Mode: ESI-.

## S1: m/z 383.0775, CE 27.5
121.030 100 C7H5O2-
383.077 24 precursor
313.072 18 C17H13O6- (C3H2O2 lost)
339.087 17 C19H15O6- (CO2 lost)
311.093 13 C18H15O5- (C2O3 lost)
295.061 12 C17H11O5- (C3H4O3 lost)
191.035 9 C10H7O4-
225.056 7 C14H9O3-
59.014 7 C2H3O2-
181.066 5 C13H9O-
122.033 4
251.073 3
71.014 3
89.025 2
323.100 2
Annotation: Ion C20H15O8-, likely [M-H]- of C20H16O8; structure open.
Possible structures for C20H16O8 [M-H]- (probability): 0.34 O=C1OCCOC(=O)c2ccc(cc2)C(=O)OCCOC(=O)c2ccc1cc2; 0.15 O=C1OCCOC(=O)c2ccccc2C(=O)OCCOC(=O)c2ccccc21; 0.09 O=C1OCCOC(=O)c2cccc(c2)C(=O)OCCOC(=O)c2cccc1c2; 0.42 other

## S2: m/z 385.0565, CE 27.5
189.019 100
341.066 92 C18H13O7- (CO2 lost)
253.144 49
217.014 47
177.019 35 C9H5O4-
59.014 23 C2H3O2-
123.045 20 C7H7O2-
190.026 19
109.030 19 C6H5O2-
219.029 18 C11H7O5-
191.035 16 C10H7O4-
231.030 16 C12H7O5-
167.108 15
385.057 14 precursor
216.006 11
71.014 9 C3H3O2-
203.035 9 C11H7O4-
161.024 9 C9H5O3-
Annotation: Ion C19H13O9-, likely [M-H]- of C19H14O9; structure open.
Possible structures for C19H14O9 [M-H]- (probability): 0.11 O=C(O)c1cc(=O)oc2cc(O)c3c(c12)OC(c1ccc(O)c(O)c1)C(O)C3; 0.89 other

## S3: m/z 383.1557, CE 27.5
59.014 100 C2H3O2-
281.124 18 C11H21O8-
71.014 15 C3H3O2-
101.024 11 C4H5O3-
323.134 10
89.024 10 C3H5O3-
113.024 8 C5H5O3-
263.114 8 C11H19O7-
161.046 5 C6H9O5-
222.077 5
85.029 5 C4H5O2-
73.029 5 C3H5O2-
249.061 4 C9H13O8-
119.035 4
133.051 3
87.009 3
180.066 3
74.025 2
Annotation: The ion is C15H27O11-.

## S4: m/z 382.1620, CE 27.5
61.988 100
319.166 11
59.014 5 C2H3O2-
129.104 3
171.114 3
71.014 2
113.024 2
164.071 2
Annotation: The ion is best explained as C17H24N3O7-.

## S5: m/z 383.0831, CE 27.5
267.072 100 C9H15O9-
191.056 42 C7H11O6-
71.014 36 C3H3O2-
113.025 32 C5H5O3-
85.030 28 C4H5O2-
383.083 24 precursor
133.014 19 C4H5O5-
59.014 19 C2H3O2-
115.004 18 C4H3O4-
87.009 11 C3H3O3-
249.061 10 C9H13O8-
89.024 10 C3H5O3-
75.009 9 C2H3O3-
250.932 8
364.928 7
72.993 6 C2HO3-
95.014 6 C5H3O2-
99.009 6 C4H3O3-
Annotation: Ion C13H19O13-, likely [M-H]- of C13H20O13; structure open.
Possible structures for C13H20O13 [M-H]- (probability): 0.11 O=C1OC(C(O)COC(=O)C(O)C(O)C(O)C(O)C(O)CO)C(O)=C1O; 0.04 COC1C(C(=O)O)OC(OC2C(C(=O)O)OC(O)C(O)C2O)C(O)C1O (in silico); 0.85 other

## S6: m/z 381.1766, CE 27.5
59.014 100 C2H3O2-
Annotation: The ion is C16H29O10-.

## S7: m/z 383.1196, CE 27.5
133.051 100 C5H9O4-
249.062 78 C9H13O8-
383.120 37 precursor
71.014 30 C3H3O2-
87.009 18 C3H3O3-
113.025 15 C5H5O3-
89.025 14 C3H5O3-
59.014 12 C2H3O2-
85.030 12 C4H5O2-
75.009 9 C2H3O3-
267.072 8 C9H15O9-
99.009 5 C4H3O3-
250.066 5
95.014 3
72.993 3
134.054 3
69.035 2
115.004 2
Annotation: The ion is C14H23O12-.

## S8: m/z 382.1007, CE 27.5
134.047 100 C5H4N5-
206.068 31 C8H8N5O2-
382.102 31 precursor
219.030 21
191.035 16
115.004 14 C4H3O4-
339.072 13
176.035 11
71.014 10 C3H3O2-
162.079 9 C7H8N5-
119.050 7
100.004 7
266.090 5 C10H12N5O4-
220.062 5
250.058 4 C9H8N5O4-
59.014 3
251.114 3
107.036 2
Annotation: C14H17N5O8, [M-H]-: S-N6-succinyladenosine or an isomer (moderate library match). O=C(O)CC(Nc1ncnc2c1ncn2C1OC(CO)C(O)C1O)C(=O)O.

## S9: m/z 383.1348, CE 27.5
179.071 100 C10H11O3-
57.034 32 C3H5O-
121.030 28 C7H5O2-
180.075 5
109.030 3
59.014 3
161.097 2
Annotation: Ion C18H23O9-, likely [M-H]- of C18H24O9; structure open.

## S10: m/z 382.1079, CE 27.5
141.067 100 C6H9N2O2-
382.108 87 precursor
185.057 79 C7H9N2O4-
74.025 50 C2H4NO2-
99.057 34 C4H7N2O-
138.038 31 C7H8NS-
126.038 25 C6H8NS-
152.054 22 C8H10NS-
72.046 18 C3H6NO-
123.015 17 C6H5NS-•
143.046 17 C5H7N2O3-
70.030 16 C3H4NO-
58.030 14 C2H4NO-
338.118 10 C15H20N3O4S- (CO2 lost)
98.025 7 C4H4NO2-
123.057 7 C6H7N2O-
364.097 7 C16H18N3O5S- (H2O lost)
294.128 7 C14H20N3O2S- (C2O4 lost)
Annotation: Ion C16H20N3O6S-, likely [M-H]- of C16H21N3O6S; structure open. Likely class: Carboxylic acids and derivatives.

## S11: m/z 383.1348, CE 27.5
154.999 100
55.019 23 C3H3O-
83.014 7 C4H3O2-
111.009 7 C5H3O3-
173.009 6 C6H5O6-
183.139 6 C11H19O2-
71.014 5 C3H3O2-
59.014 5 C2H3O2-
73.030 4
129.019 4
87.009 3
156.002 3
72.993 3
117.019 2
96.960 2
Annotation: The ion is C18H23O9-.

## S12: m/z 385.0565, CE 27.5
341.066 100 C18H13O7- (CO2 lost)
189.019 49
177.019 45 C9H5O4-
109.030 29 C6H5O2-
281.046 20 C16H9O5-
123.045 19 C7H7O2-
190.027 18 C10H6O4-•
217.014 17
297.077 13 C17H13O5- (C2O4 lost)
342.069 11
151.040 11 C8H7O3-
216.007 10
219.029 9 C11H7O5-
181.087 7
385.056 7 precursor
187.040 5 C11H7O3-
59.014 5 C2H3O2-
133.030 5 C8H5O2-
Annotation: Ion C19H13O9-, likely [M-H]- of C19H14O9; structure open.
Possible structures for C19H14O9 [M-H]- (probability): 0.11 O=C(O)c1cc(=O)oc2cc(O)c3c(c12)OC(c1ccc(O)c(O)c1)C(O)C3; 0.89 other

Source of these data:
Species named by the depositors: Tamarindus indica
MS platform: Q Exactive
Dataset: Reference metabolome of Tamarindus indica, several tissues, redundant spectra removed
